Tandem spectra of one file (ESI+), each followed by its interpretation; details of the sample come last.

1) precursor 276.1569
60.0444; 0.25 <C2H6NO+>
86.0964; 1.00 <C5H12N+>
89.0711; 0.07 <C3H9N2O+>
117.0663; 0.54 <C4H9N2O2+>
132.1022; 0.72 <C6H14NO2+>
143.1177; 0.38 <C7H15N2O+>
145.0612; 0.50 <C5H9N2O3+>
171.1135; 0.07 <C8H15N2O2+>
189.1237; 0.84 <C8H17N2O3+ (loss of C3H5NO2)>
190.1275; 0.11
Interpretation: C11H22N3O5+; most likely C11H21N3O5 as [M+H]+. No structure assigned. Likely class: Carboxylic acids and derivatives. Estimated probability 0.99. Retention time: 281 s.
Candidates for C11H21N3O5 [M+H]+, with the chance of each: 0.45 Ser-Gly-Leu, CC(C)CC(NC(=O)CNC(=O)C(N)CO)C(=O)O; 0.05 Ser-Gly-Ile, CCC(C)C(NC(=O)CNC(=O)C(N)CO)C(=O)O; 0.50 other

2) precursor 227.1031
70.0652; 0.63 <C4H8N+ pyrrolinium (proline/pyrrolidine immonium)>
84.0445; 0.69 <C4H6NO+ from *C1CCC(=O)N1>
85.0479; 0.05
116.0709; 1.00 <C5H10NO2+>
117.0742; 0.07
181.0970; 0.16 <C9H13N2O2+ (loss of CH2O2)>
209.0943; 0.10
227.1026; 0.18 <C10H15N2O4+ precursor>
Interpretation: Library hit: PyroGlu-Pro; C10H14N2O4; [M+H]+; O=C1CCC(C(=O)N2CCCC2C(=O)O)N1. Class: Organic acids and derivatives / Carboxylic acids and derivatives. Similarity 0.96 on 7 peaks. Retention time: 312 s.

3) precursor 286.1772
70.0653; 0.13 <C4H8N+>
84.0810; 1.00 <C5H10N+>
137.0463; 0.07
141.1026; 0.73 <C7H13N2O+>
142.1059; 0.07
169.0977; 0.39 <C8H13N2O2+>
187.1080; 0.08 <C8H15N2O3+ (loss of C5H9NO)>
215.1395; 0.87 <C10H19N2O3+ (loss of C3H5NO)>
216.1431; 0.11
286.1772; 0.19 <C13H24N3O4+ precursor>
Interpretation: C13H24N3O4+; most likely C13H23N3O4 as [M+H]+. No structure assigned. Likely class: Carboxylic acids and derivatives. Estimated probability 0.97. Retention time: 315 s.

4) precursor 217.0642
68.0495; 0.32 <C4H6N+>
73.0107; 0.31 <C3H5S+>
95.0609; 0.15 <C5H7N2+>
114.0554; 0.82 <C5H8NO2+>
123.0557; 0.06 <C6H7N2O+ (loss of C2H6O2S)>
128.0170; 0.33 <C5H6NOS+ (loss of C3H7NO2)>
171.0588; 1.00 <C7H11N2OS+ (loss of CH2O2)>
172.0618; 0.07
200.0378; 0.14 <C8H10NO3S+ (loss of NH3)>
217.0647; 0.16 <C8H13N2O3S+ precursor>
Interpretation: C8H13N2O3S+; most likely C8H12N2O3S as [M+H]+. No structure assigned. Likely class: Carboxylic acids and derivatives. Estimated probability 0.80. Retention time: 320 s.

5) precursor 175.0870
77.0385; 0.20 <C6H5+ (loss of C4H6N2O)>
91.0550; 0.07 <C7H7+ (loss of C3H4N2O)>
103.0546; 0.19 <C8H7+ (loss of C2H4N2O)>
106.9925; 0.07
118.0655; 0.58 <C8H8N+ (loss of C2H3NO)>
130.0654; 0.82 <C9H8N+ (loss of CH3NO)>
131.0688; 0.07
157.0765; 1.00 <C10H9N2+ (loss of H2O)>
158.0605; 0.20 <C10H8NO+ (loss of NH3)>
158.0801; 0.09
Interpretation: C10H11N2O+; most likely C10H10N2O as [M+H]+. No structure assigned. Estimated probability 0.72. Retention time: 328 s.
Candidates for C10H10N2O [M+H]+, with the chance of each: 0.18 2-amino-1-(1H-indol-3-yl)ethanone, NCC(=O)c1c[nH]c2ccccc12; 0.82 other

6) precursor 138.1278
77.0386; 0.05
79.0541; 0.06 <C6H7+ (loss of C3H9N)>
80.0495; 0.04 <C5H6N+ (loss of C4H10)>
91.0546; 0.03
93.0701; 0.08 <C7H9+ (loss of C2H7N)>
96.0807; 0.05 <C6H10N+ (loss of C3H6)>
105.0703; 0.05
121.1015; 0.47 <C9H13+ (loss of NH3)>
122.1034; 0.05
138.1279; 1.00 <C9H16N+ precursor>
Interpretation: The ion is C9H16N+. Estimated probability 1.00. Retention time: 330 s.

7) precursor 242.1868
84.0809; 0.15 <C5H10N+>
84.9593; 0.05
85.0394; 0.08 <C3H5N2O+>
86.0962; 0.12 <C5H12N+>
113.0340; 0.06 <C4H5N2O2+>
141.1022; 0.17 <C7H13N2O+>
197.1646; 0.24 <C11H21N2O+ (loss of CH3NO)>
225.1598; 1.00 <C12H21N2O2+ (loss of NH3)>
226.1633; 0.11
242.1875; 0.27 <C12H24N3O2+ precursor>
Interpretation: C12H24N3O2+; most likely C12H23N3O2 as [M+H]+. No structure assigned. Estimated probability 0.74. Retention time: 335 s.
Candidates for C12H23N3O2 [M+H]+, with the chance of each: 0.40 3-(4-aminobutyl)-6-(2-methylpropyl)piperazine-2,5-dione, CC(C)CC1NC(=O)C(CCCCN)NC1=O; 0.10 3-(4-aminobutyl)-6-[(2S)-butan-2-yl]piperazine-2,5-dione, CCC(C)C1NC(=O)C(CCCCN)NC1=O (in silico); 0.50 other

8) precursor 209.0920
70.0649; 0.02 <C4H8N+>
83.0602; 0.03 <C4H7N2+>
94.0648; 0.02 <C6H8N+>
109.0760; 0.02 <C6H9N2+>
135.0916; 0.24 <C8H11N2+ (loss of C2H2O3)>
136.0962; 0.02
163.0869; 0.08 <C9H11N2O+ (loss of CH2O2)>
181.0970; 0.34 <C9H13N2O2+ (loss of CO)>
182.1005; 0.03
209.0923; 1.00 <C10H13N2O3+ precursor>
Interpretation: C10H13N2O3+; most likely C10H12N2O3 as [M+H]+. No structure assigned. Estimated probability 0.81. Retention time: 347 s.
Candidates for C10H12N2O3 [M+H]+, with the chance of each: 0.04 O=C(O)C1CCCc2nc3c(n21)COC3; 0.04 O=C(O)C1CCc2nc3c(n2C1)OCC3; 0.03 Cc1nc2n(c(=O)c1C)C(C(=O)O)CC2 (in silico); 0.89 other

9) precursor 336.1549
68.0494; 0.06 <C4H6N+>
86.0601; 0.32 <C4H8NO+>
103.0544; 0.08 <C8H7+>
120.0811; 0.29 <C8H10N+>
121.0844; 0.02
189.0875; 1.00 <C7H13N2O4+>
190.0907; 0.09
233.1291; 0.06 <C13H17N2O2+>
261.1241; 0.04
336.1566; 0.02 <C16H22N3O5+ precursor>
Interpretation: C16H22N3O5+; most likely C16H21N3O5 as [M+H]+. No structure assigned. Likely class: Carboxylic acids and derivatives. Estimated probability 1.00. Retention time: 348 s.
Candidates for C16H21N3O5 [M+H]+, with the chance of each: 0.22 NC(Cc1ccccc1)C(=O)N1CC(O)CC1C(=O)NCC(=O)O (in silico); 0.78 other

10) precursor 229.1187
72.0808; 0.76 <C4H10N+>
84.0443; 1.00 <C4H6NO+>
86.0962; 0.08 <C5H12N+>
116.0710; 0.06 <C5H10NO2+>
118.0863; 0.51 <C5H12NO2+>
138.0917; 0.08 <C8H12NO+ (loss of C2H5NO3)>
140.0710; 0.30 <C7H10NO2+ (loss of C3H7NO2)>
155.1178; 0.05 <C8H15N2O+ (loss of C2H2O3)>
183.1131; 0.73 <C9H15N2O2+ (loss of CH2O2)>
184.1163; 0.07
Interpretation: The ion is C10H17N2O4+. Likely class: Carboxylic acids and derivatives. Estimated probability 1.00. Retention time: 352 s.
Candidates for C10H16N2O4 [M+H]+, with the chance of each: 0.29 Pyroglutamylvaline, CC(C)C(NC(=O)C1CCC(=O)N1)C(=O)O; 0.07 3-(3,6-dioxo-5-propan-2-ylpiperazin-2-yl)propanoic acid, CC(C)C1NC(=O)C(CCC(=O)O)NC1=O; 0.64 other

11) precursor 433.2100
118.0656; 0.19 <C8H8N+>
132.0812; 0.05 <C9H10N+>
144.0812; 0.10 <C10H10N+>
146.0606; 0.34 <C9H8NO+>
159.0920; 0.04 <C10H11N2+>
170.0606; 0.04 <C11H8NO+>
188.0711; 1.00 <C11H10NO2+>
189.0744; 0.13
205.0977; 0.41 <C11H13N2O2+>
206.1008; 0.05
Interpretation: C21H29N4O6+; most likely C21H28N4O6 as [M+H]+. No structure assigned. Estimated probability 0.97. Retention time: 354 s.

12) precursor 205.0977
91.0545; 0.27 <C7H7+>
115.0546; 0.28 <C9H7+ (loss of C2H6N2O2)>
117.0577; 0.22
118.0654; 0.33 <C8H8N+ from *c1c[nH]c2ccccc12>
143.0732; 0.15
144.0810; 0.22 <C10H10N+ (loss of CH3NO2)>
146.0605; 1.00 <C9H8NO+ (loss of C2H5NO)>
159.0922; 0.13 <C10H11N2+ tryptophan immonium>
188.0711; 0.94 <C11H10NO2+ (loss of NH3)>
189.0745; 0.12
Interpretation: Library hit: Tryptophan; C11H12N2O2; [M+H]+; NC(Cc1c[nH]c2ccccc12)C(=O)O. Belongs to Organoheterocyclic compounds / Indoles and derivatives. Possibly an in-source product of scan 11. Retention time: 355 s.

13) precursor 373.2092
68.0494; 0.11 <C4H6N+>
86.0601; 0.46 <C4H8NO+>
86.0965; 0.07 <C5H12N+>
147.0762; 0.04
171.0770; 0.11 <C7H11N2O3+>
199.1446; 0.09 <C10H19N2O2+>
227.1398; 0.10 <C11H19N2O3+>
260.1247; 1.00 <C10H18N3O5+>
261.1280; 0.11
373.2094; 0.09 <C16H29N4O6+ precursor>
Interpretation: C16H29N4O6+; most likely C16H28N4O6 as [M+H]+. No structure assigned. Likely class: Carboxylic acids and derivatives. Estimated probability 1.00. Retention time: 356 s.

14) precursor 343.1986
70.0651; 0.54 <C4H8N+>
86.0964; 0.17 <C5H12N+>
127.0867; 0.55 <C6H11N2O+>
155.0816; 1.00 <C7H11N2O2+>
156.0848; 0.09
183.1496; 0.05 <C10H19N2O+>
189.1234; 0.04
240.1710; 0.14 <C12H22N3O2+>
268.1661; 0.07 <C13H22N3O3+ (loss of C2H5NO2)>
286.1764; 0.05 <C13H24N3O4+ (loss of C2H3NO)>
Interpretation: C15H27N4O5+; most likely C15H26N4O5 as [M+H]+. No structure assigned. Likely class: Polypeptides. Estimated probability 0.98. Retention time: 361 s.

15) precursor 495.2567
70.0651; 1.00 <C4H8N+>
127.0867; 0.51 <C6H11N2O+>
155.0818; 0.56 <C7H11N2O2+>
187.1079; 0.40 <C8H15N2O3+>
244.1301; 0.09 <C10H18N3O4+>
252.1344; 0.16 <C12H18N3O3+>
309.1565; 0.31 <C14H21N4O4+>
341.1818; 0.29 <C15H25N4O5+>
438.2345; 0.10 <C20H32N5O6+ (loss of C2H3NO)>
495.2574; 0.42 <C22H35N6O7+ precursor>
Interpretation: C22H35N6O7+; most likely C22H34N6O7 as [M+H]+. No structure assigned. Likely class: Polypeptides. Estimated probability 0.95. Retention time: 366 s.
Candidates for C22H34N6O7 [M+H]+, with the chance of each: 0.23 NCC(=O)N1CCCC1C(=O)N1CCCC1C(=O)N1CCCC1C(=O)NC(CCC(N)=O)C(=O)O (in silico); 0.77 other

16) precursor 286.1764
70.0649; 0.94 <C4H8N+>
71.0683; 0.04
86.0963; 0.04 <C5H12N+>
127.0866; 1.00 <C6H11N2O+>
128.0897; 0.08
155.0816; 0.51 <C7H11N2O2+>
156.0849; 0.05
183.1495; 0.04 <C10H19N2O+>
229.1548; 0.36 <C11H21N2O3+ (loss of C2H3NO)>
230.1580; 0.06
Interpretation: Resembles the [M+H]+ spectrum of diprotin A (CCC(C)C(N)C(=O)N1CCCC1C(=O)NC(C(=O)O)C(C)CC, m/z 342.2387); the precursor differs by -C4H8. Formula C13H23N3O4, [M+H]+. Treat the relationship as a lead only. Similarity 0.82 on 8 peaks. Retention time: 367 s.

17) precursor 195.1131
70.0650; 0.56 <C4H8N+>
71.0686; 0.02
80.0492; 0.02
98.0603; 0.29 <C5H8NO+ (loss of C5H7NO)>
99.0627; 0.02
195.1133; 1.00 <C10H15N2O2+ precursor>
Interpretation: The ion is C10H15N2O2+. Estimated probability 1.00. Retention time: 369 s.

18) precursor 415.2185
70.0648; 0.29 <C4H8N+>
86.0598; 0.57 <C4H8NO+>
86.0961; 0.32 <C5H12N+>
132.0652; 0.23 <C5H10NO3+>
143.0813; 0.24 <C6H11N2O2+>
171.0762; 1.00 <C7H11N2O3+>
244.1285; 0.15 <C10H18N3O4+>
245.1488; 0.14 <C11H21N2O4+>
256.1658; 0.24 <C12H22N3O3+>
284.1603; 0.67 <C13H22N3O4+>
Interpretation: C18H31N4O7+; most likely C18H30N4O7 as [M+H]+. No structure assigned. Likely class: Carboxylic acids and derivatives. Estimated probability 0.91. Retention time: 379 s.
Candidates for C18H30N4O7 [M+H]+, with the chance of each: 0.10 CC(C)CC(NC(=O)CNC(=O)C1CC(O)CN1)C(=O)N1CC(O)CC1C(=O)O (in silico); 0.90 other

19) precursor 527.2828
70.0651; 1.00 <C4H8N+>
127.0869; 0.48 <C6H11N2O+>
155.0820; 0.50 <C7H11N2O2+>
217.1187; 0.91
254.1503; 0.19 <C12H20N3O3+>
256.1296; 0.35 <C11H18N3O4+>
274.1405; 0.74 <C11H20N3O5+>
283.1777; 0.12 <C13H23N4O3+>
311.1723; 0.24
527.2828; 0.50 <C23H39N6O8+ precursor>
Interpretation: C23H39N6O8+; most likely C23H38N6O8 as [M+H]+. No structure assigned. Likely class: Polypeptides. Estimated probability 0.99. Retention time: 380 s.

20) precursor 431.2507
72.0807; 1.00 <C4H10N+>
86.0599; 0.25 <C4H8NO+>
86.0962; 0.47 <C5H12N+>
132.0656; 0.63 <C5H10NO3+>
183.1131; 0.25 <C9H15N2O2+>
201.1235; 0.32 <C9H17N2O3+>
231.1341; 0.22 <C10H19N2O4+>
260.1248; 0.35 <C10H18N3O5+>
282.1818; 0.67 <C14H24N3O3+>
283.1848; 0.11
Interpretation: C19H35N4O7+; most likely C19H34N4O7 as [M+H]+. No structure assigned. Likely class: Carboxylic acids and derivatives. Estimated probability 0.99. Retention time: 383 s.
Candidates for C19H34N4O7 [M+H]+, with the chance of each: 0.20 CCC(C)C(N)C(=O)NC(CO)C(=O)NC(C(=O)N1CC(O)CC1C(=O)O)C(C)C (in silico); 0.80 other

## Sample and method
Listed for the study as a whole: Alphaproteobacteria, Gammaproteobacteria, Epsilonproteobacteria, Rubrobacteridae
Instrument: maXis
Method: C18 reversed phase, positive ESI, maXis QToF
Extract: acetone extract of biomass
Material: bacterial cells
Data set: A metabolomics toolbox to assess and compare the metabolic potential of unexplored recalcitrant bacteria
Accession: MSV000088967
